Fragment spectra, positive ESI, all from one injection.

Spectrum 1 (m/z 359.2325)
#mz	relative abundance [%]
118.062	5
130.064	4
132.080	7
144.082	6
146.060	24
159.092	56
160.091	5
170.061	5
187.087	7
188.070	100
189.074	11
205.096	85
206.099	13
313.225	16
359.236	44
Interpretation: Putatively C10:0 N-Acyl Tryptophan (C21H30N2O3, [M+H]+): CCCCCCCCCC(=O)NC(Cc1c[nH]c2ccccc12)C(=O)O. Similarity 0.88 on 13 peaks. It comes off at 342 s.

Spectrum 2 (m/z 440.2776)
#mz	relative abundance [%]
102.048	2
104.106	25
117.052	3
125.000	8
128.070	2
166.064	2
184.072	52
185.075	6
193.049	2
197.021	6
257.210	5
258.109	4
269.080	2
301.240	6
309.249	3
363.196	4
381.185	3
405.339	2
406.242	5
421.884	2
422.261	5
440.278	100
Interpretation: Lipid: LPC 12:0 (C20H42NO7P, [M+H]+). It comes off at 294 s.

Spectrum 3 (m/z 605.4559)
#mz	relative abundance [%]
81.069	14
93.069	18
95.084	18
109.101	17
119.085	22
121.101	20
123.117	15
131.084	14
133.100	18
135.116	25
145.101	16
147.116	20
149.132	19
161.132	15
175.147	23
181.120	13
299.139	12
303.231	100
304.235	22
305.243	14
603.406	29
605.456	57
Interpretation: The ion is C40H61O4+. It comes off at 418 s.

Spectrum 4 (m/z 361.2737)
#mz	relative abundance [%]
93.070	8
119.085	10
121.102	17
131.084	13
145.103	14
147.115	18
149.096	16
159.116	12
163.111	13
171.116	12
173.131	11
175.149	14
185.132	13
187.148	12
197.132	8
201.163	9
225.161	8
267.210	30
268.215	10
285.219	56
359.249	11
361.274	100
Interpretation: The ion is C23H37O3+. It comes off at 430 s.

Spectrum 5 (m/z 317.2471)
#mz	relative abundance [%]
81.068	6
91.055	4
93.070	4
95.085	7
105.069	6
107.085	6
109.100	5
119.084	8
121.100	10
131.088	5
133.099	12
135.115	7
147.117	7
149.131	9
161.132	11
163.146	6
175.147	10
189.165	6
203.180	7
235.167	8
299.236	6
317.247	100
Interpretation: The ion is C21H33O2+. It comes off at 431 s.

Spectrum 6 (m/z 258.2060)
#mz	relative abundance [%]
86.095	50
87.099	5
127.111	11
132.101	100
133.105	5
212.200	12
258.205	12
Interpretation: Likely formula C14H27NO3 ([M+H]+, ion C14H28NO3+). Likely class: Carboxylic acids and derivatives. It comes off at 306 s.
Candidates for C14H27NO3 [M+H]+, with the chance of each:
14% Leu-C8:0, CCCCCCCC(=O)NC(CC(C)C)C(=O)O
6% 3-methyl-2-(octanoylamino)pentanoic acid, CCCCCCCC(=O)NC(C(=O)O)C(C)CC (in silico)
80% something else

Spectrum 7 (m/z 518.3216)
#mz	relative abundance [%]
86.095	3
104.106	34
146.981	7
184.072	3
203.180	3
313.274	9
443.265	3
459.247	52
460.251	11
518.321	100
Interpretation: [M+Na]+ of C24H50NO7P. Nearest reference: LPC 16:0; the fit is partial. Belongs to lysophosphatidylcholine. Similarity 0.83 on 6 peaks. It comes off at 359 s.

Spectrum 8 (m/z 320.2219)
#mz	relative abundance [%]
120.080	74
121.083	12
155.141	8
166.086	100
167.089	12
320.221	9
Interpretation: C19H29NO3, seen as [M+H]+. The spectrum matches Phe-C10:0, CCCCCCCCCC(=O)NC(Cc1ccccc1)C(=O)O (MSI level 2). It comes off at 349 s.

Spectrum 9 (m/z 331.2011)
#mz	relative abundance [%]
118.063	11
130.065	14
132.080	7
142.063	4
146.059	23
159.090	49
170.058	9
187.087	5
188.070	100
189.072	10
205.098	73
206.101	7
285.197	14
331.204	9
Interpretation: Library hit: Trp-C8:0; C19H26N2O3; [M+H]+; C(CCCCCC)C(=O)NC(Cc1c[nH]c2ccccc12)C(=O)O. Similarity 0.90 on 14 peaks. It comes off at 303 s.

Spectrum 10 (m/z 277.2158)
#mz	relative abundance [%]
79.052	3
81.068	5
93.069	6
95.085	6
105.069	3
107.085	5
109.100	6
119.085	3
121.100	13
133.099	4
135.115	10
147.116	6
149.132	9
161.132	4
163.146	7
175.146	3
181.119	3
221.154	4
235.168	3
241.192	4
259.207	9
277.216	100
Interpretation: The ion is C18H29O2+. Likely class: Fatty Acyls. It comes off at 401 s.

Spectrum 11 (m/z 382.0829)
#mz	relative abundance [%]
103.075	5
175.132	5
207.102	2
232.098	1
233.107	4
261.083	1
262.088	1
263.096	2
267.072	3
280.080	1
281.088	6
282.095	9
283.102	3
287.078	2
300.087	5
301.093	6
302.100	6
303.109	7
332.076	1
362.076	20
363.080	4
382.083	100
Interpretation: Neutral formula C17H14F3N3O2S ([M+H]+); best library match celecoxib, SMILES Cc1ccc(-c2cc(C(F)(F)F)nn2-c2ccc(S(N)(=O)=O)cc2)cc1. Compound class: Azoles. It comes off at 335 s.

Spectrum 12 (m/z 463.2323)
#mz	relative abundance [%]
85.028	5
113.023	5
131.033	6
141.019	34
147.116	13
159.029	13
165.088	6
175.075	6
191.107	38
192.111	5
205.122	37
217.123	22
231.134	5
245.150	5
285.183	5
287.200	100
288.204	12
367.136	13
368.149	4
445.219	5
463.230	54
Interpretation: The ion is C25H35O8+. It comes off at 300 s.

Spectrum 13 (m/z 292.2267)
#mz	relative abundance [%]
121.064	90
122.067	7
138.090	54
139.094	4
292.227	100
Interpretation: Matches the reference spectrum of N-[2-(4-hydroxyphenyl)ethyl]decanamide. Formula C18H29NO2, ion [M+H]+, structure CCCCCCCCCC(=O)NCCc1ccc(O)cc1. Belongs to Benzenoids / Phenols. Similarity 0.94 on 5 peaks. It comes off at 335 s.

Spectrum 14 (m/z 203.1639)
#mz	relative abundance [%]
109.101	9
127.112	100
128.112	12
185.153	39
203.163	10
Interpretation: Likely formula C11H22O3 ([M+H]+, ion C11H23O3+). Likely class: Fatty Acyls. It comes off at 306 s.
Candidates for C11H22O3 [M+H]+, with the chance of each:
38% 3-hydroxypropyl octanoate, CCCCCCCC(=O)OCCCO
8% 2-Hydroxypropyl octanoate, CCCCCCCC(=O)OCC(C)O
54% something else

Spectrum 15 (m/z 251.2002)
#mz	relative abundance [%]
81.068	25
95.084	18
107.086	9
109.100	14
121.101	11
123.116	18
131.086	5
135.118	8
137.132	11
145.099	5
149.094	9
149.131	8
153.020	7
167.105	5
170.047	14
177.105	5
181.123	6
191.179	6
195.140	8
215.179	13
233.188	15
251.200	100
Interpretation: The ion is C16H27O2+. Likely class: Fatty Acyls. It comes off at 387 s.

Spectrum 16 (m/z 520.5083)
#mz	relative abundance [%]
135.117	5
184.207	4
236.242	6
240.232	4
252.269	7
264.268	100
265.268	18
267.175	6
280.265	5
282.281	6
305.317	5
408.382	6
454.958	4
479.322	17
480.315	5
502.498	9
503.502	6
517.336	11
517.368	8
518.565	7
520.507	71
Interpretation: Lipid: Cer 18:1;O2/16:0 (C34H67NO3, [M+H-H2O]+). It comes off at 599 s.

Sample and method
Organism: Homo sapiens
Instrument: maXis
Study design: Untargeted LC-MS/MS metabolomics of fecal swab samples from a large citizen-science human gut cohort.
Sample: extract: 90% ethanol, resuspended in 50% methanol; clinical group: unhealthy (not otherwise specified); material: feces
Project: AmericanGut3K dataset
Tags: Fecal
